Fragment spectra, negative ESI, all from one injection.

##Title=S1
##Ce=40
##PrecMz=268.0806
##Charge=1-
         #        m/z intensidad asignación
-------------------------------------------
         1    142.086         13 C7H12NO2- (C3H3NaO4 lost)
         2    156.066          8 C7H10NO3- (C3H5NaO3 lost)
         3    180.064         11 C7H11NNaO3- (C3H4O3 lost)
         4    186.079          4
         5    206.079          9 C9H13NNaO3- (CH2O3 lost)
         6    208.059         48 C8H11NNaO4- (C2H4O2 lost)
         7    224.092          3
         8    248.007          2
         9    250.069         10
        10    268.080        100 C10H15NNaO6- precursor
Call: C10H15NNaO6-; most likely C10H17NO6 as [M+Na-2H]-. No structure assigned. Class: Carboxylic acids and derivatives. This ion alone may not settle the call. Elutes at 5.6 min.

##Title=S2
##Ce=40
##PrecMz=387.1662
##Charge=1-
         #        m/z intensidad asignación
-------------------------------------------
         1     59.013         89  C2H3O2-
         2     71.013         32  C3H3O2-
         3     89.023         34  C3H5O3-
         4     93.034         24   C6H5O-
         5     96.959         82
         6    101.023         20  C4H5O3-
         7    113.023         21  C5H5O3-
         8    137.023         82  C7H5O3-
         9    241.002         32
        10    387.171        100
Call: C18H27O9-; most likely C18H28O9 as [M-H]-. No structure assigned. Elutes at 5.5 min.

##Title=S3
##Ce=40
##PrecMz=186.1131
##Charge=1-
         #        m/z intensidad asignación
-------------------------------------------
         1     97.065          5 C6H9O- (C3H7NO2 lost)
         2    125.096         61 C8H13O- (CH3NO2 lost)
         3    142.123          4 C8H16NO- (CO2 lost)
         4    169.086          3 C9H13O3- (NH3 lost)
         5    186.113        100 C9H16NO3- precursor
Call: C9H16NO3-; most likely C9H17NO3 as [M-H]-. No structure assigned. Elutes at 5.5 min.

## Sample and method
Organism: Triticum aestivum
Acquired on: Thermo Q Exactive HF-X Orbitrap
Study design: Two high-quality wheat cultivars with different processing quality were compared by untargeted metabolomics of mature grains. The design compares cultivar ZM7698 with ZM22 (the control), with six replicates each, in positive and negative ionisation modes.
Method: negative polarity, C18
Extract: 80% methanol
Material: grain
Strain: Zhoumai 22
Sample metadata: chromatography: Reversed phase; Thermo Hypersil GOLD C18 (100 x 2.1mm, 1.9um)
Data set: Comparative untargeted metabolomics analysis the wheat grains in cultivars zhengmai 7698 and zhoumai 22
